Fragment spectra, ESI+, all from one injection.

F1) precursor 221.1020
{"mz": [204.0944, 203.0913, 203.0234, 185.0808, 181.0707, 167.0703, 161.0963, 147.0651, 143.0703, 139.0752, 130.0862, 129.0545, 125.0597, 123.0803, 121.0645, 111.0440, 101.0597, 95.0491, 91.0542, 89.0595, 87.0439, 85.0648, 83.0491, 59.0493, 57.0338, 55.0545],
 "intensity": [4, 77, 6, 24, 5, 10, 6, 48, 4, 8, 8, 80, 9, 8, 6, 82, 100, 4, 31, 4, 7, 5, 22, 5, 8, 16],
 "ann": ["", "C9H15O5+ (H2O lost)", "", "C9H13O4+ (2 H2O lost)", "C6H13O6+ (C3H4 lost)", "C9H11O3+ (3 H2O lost)", "", "C6H11O4+ (C3H6O2 lost)", "C7H11O3+ (C2H6O3 lost)", "C8H11O2+ (CH6O4 lost)", "", "C6H9O3+ (C3H8O3 lost)", "C7H9O2+ (C2H8O4 lost)", "C8H11O+ (CH6O5 lost)", "C8H9O+", "C6H7O2+", "C5H9O2+", "C6H7O+", "C7H7+", "C4H9O2+", "C4H7O2+", "C5H9O+", "C5H7O+", "C3H7O+", "C3H5O+", "C4H7+"]}
Call: The ion is C9H17O6+. Confidence 1.00. RT = 40 s

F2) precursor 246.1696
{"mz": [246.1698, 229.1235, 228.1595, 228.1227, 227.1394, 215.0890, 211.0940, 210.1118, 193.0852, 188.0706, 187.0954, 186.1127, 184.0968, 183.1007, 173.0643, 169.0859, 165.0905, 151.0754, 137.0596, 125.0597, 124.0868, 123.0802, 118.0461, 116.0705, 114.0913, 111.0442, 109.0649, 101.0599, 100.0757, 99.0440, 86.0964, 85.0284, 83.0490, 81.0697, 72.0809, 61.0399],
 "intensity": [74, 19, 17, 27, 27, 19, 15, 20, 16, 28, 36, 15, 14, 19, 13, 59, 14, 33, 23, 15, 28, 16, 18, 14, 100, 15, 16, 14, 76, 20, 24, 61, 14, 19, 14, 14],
 "ann": ["precursor", "", "C12H22NO3+ (H2O lost)", "", "", "", "", "", "", "", "C9H15O4+ (C3H9N lost)", "C9H16NO3+ (C3H8O lost)", "C9H14NO3+ (C3H10O lost)", "C10H15O3+ (C2H9NO lost)", "", "C9H13O3+ (C3H11NO lost)", "C10H13O2+ (C2H11NO2 lost)", "C9H11O2+ (C3H13NO2 lost)", "", "C7H9O2+", "", "C8H11O+", "", "C5H10NO2+", "C6H12NO+", "C6H7O2+", "C7H9O+", "C5H9O2+", "C5H10NO+", "C5H7O2+", "C5H12N+", "C4H5O2+", "C5H7O+", "C6H9+", "C4H10N+", ""]}
Call: The ion is C12H24NO4+. Confidence 0.97. RT = 43 s

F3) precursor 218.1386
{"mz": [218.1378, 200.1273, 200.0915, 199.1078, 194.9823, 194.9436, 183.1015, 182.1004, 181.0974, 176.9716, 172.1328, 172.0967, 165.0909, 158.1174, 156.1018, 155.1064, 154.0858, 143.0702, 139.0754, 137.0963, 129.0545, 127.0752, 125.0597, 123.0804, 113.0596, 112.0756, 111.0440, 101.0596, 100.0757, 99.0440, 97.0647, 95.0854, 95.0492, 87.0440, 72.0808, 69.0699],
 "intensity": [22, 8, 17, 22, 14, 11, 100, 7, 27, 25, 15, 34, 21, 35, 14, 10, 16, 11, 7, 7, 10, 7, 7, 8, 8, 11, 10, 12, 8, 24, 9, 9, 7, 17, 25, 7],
 "ann": ["precursor", "C10H18NO3+ (H2O lost)", "", "", "", "", "C10H15O3+ (H2O + NH3 lost)", "", "", "", "C9H18NO2+ (CH2O2 lost)", "C8H14NO3+ (C2H6O lost)", "C10H13O2+ (2 H2O + NH3 lost)", "C8H16NO2+ (C2H4O2 lost)", "C8H14NO2+ (C2H6O2 lost)", "C9H15O2+ (CH5NO2 lost)", "C8H12NO2+ (C2H8O2 lost)", "C7H11O3+ (C3H9NO lost)", "C8H11O2+ (C2H9NO2 lost)", "C9H13O+ (CH7NO3 lost)", "C6H9O3+ (C4H11NO lost)", "C7H11O2+ (C3H9NO2 lost)", "C7H9O2+ (C3H11NO2 lost)", "C8H11O+ (C2H9NO3 lost)", "C6H9O2+", "C6H10NO+", "C6H7O2+", "C5H9O2+", "C5H10NO+", "C5H7O2+", "C6H9O+", "C7H11+", "C6H7O+", "C4H7O2+", "C4H10N+", "C5H9+"]}
Call: The ion is C10H20NO4+. Confidence 1.00. RT = 44 s

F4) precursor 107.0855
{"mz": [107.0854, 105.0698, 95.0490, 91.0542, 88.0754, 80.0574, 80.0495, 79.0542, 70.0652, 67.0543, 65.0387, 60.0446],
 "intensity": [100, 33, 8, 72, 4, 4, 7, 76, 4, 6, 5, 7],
 "ann": ["precursor", "", "", "C7H7+ (CH4 lost)", "", "", "", "C6H7+ (C2H4 lost)", "", "C5H7+ (C3H4 lost)", "C5H5+ (C3H6 lost)", ""]}
Call: The ion is C8H11+. Possibly formed in the source. Confidence 1.00. RT = 40 s

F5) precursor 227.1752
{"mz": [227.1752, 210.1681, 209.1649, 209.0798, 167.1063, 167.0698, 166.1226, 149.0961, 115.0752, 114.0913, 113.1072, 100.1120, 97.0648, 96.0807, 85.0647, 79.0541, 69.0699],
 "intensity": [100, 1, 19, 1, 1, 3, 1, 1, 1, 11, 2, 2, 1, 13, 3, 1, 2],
 "ann": ["precursor", "", "C12H21N2O+ (H2O lost)", "", "C10H15O2+ (C2H8N2 lost)", "", "C10H16NO+ (C2H7NO lost)", "C10H13O+ (C2H10N2O lost)", "C6H11O2+", "C6H12NO+", "C6H13N2+", "C6H14N+", "C6H9O+", "C6H10N+", "C5H9O+", "C6H7+", "C5H9+"]}
Call: The ion is C12H23N2O2+. Confidence 0.99. RT = 45 s

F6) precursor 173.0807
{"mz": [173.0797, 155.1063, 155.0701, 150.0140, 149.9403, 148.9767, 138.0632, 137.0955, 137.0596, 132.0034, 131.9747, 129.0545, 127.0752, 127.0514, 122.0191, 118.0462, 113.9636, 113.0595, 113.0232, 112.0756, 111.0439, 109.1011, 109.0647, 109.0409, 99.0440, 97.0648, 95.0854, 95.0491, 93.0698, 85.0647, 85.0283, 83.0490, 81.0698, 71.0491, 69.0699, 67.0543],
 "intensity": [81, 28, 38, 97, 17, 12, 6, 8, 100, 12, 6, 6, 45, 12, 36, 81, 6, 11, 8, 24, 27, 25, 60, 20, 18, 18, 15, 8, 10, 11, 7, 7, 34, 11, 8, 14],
 "ann": ["precursor", "", "C8H11O3+ (H2O lost)", "", "", "", "", "", "C8H9O2+ (2 H2O lost)", "", "", "C6H9O3+ (C2H4O lost)", "C7H11O2+ (CH2O2 lost)", "", "", "", "", "C6H9O2+ (C2H4O2 lost)", "C5H5O3+ (C3H8O lost)", "", "C6H7O2+ (C2H6O2 lost)", "", "C7H9O+ (CH2O2 + H2O lost)", "", "C5H7O2+ (C3H6O2 lost)", "C6H9O+ (C2H4O3 lost)", "C7H11+ (CH2O4 lost)", "C6H7O+ (C2H6O3 lost)", "C7H9+ (CH4O4 lost)", "C5H9O+ (C3H4O3 lost)", "C4H5O2+ (C4H8O2 lost)", "C5H7O+ (C3H6O3 lost)", "C6H9+ (C2H4O4 lost)", "C4H7O+", "C5H9+", "C5H7+"]}
Call: The ion is C8H13O4+. Confidence 0.99. RT = 45 s

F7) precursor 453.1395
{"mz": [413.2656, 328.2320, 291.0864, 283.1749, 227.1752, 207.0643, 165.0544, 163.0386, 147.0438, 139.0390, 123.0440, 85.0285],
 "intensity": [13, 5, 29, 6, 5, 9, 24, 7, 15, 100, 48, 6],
 "ann": ["", "", "C15H15O6+", "", "", "C11H11O4+", "C9H9O3+", "C9H7O3+", "C9H7O2+", "C7H7O3+", "C7H7O2+", "C4H5O2+"]}
Call: Likely formula C21H24O11 ([M+H]+, ion C21H25O11+). Class: Flavonoids. Confidence 0.98. RT = 44 s.
Ranked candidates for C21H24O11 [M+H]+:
- Catechin 7-O-glucopyranoside, OCC1OC(Oc2cc(O)c3c(c2)OC(c2ccc(O)c(O)c2)C(O)C3)C(O)C(O)C1O, p=0.50
- Catechin-5-O-glucoside, OCC1OC(Oc2cc(O)cc3c2CC(O)C(c2ccc(O)c(O)c2)O3)C(O)C(O)C1O, p=0.17
- Catechin 4'-O-glucopyranoside, OCC1OC(Oc2ccc(C3Oc4cc(O)cc(O)c4CC3O)cc2O)C(O)C(O)C1O, p=0.07
- Catechin 3'-glucoside, OCC1OC(Oc2cc(C3Oc4cc(O)cc(O)c4CC3O)ccc2O)C(O)C(O)C1O, p=0.05
- none of these, p=0.21

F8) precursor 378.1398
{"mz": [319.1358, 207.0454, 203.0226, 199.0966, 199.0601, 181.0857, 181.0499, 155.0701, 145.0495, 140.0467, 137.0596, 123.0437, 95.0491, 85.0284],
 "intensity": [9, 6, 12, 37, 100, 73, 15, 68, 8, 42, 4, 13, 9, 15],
 "ann": ["", "", "", "C10H15O4+", "C9H11O5+", "C10H13O3+", "C9H9O4+", "C8H11O3+", "C6H9O4+", "C7H8O3+•", "C8H9O2+", "C7H7O2+", "C6H7O+", "C4H5O2+"]}
Call: [M+NH4]+ of C15H20O10: Glucosyringic acid, COc1cc(C(=O)O)cc(OC)c1OC1OC(CO)C(O)C(O)C1O, or an isomer much like it. Confidence 0.92. RT = 42 s.
Ranked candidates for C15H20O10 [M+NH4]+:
- Glucosyringic acid, COc1cc(C(=O)O)cc(OC)c1OC1OC(CO)C(O)C(O)C1O, p=0.34
- Benzoic acid + 1O, 2MeO, O-Hex, COc1cc(C(=O)OC2OC(CO)C(O)C(O)C2O)cc(OC)c1O, p=0.18
- none of these, p=0.48

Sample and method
Instrument: Q Exactive
Method: C18 positive ESI Q Exactive Plus
Run type: pooled QC
Title: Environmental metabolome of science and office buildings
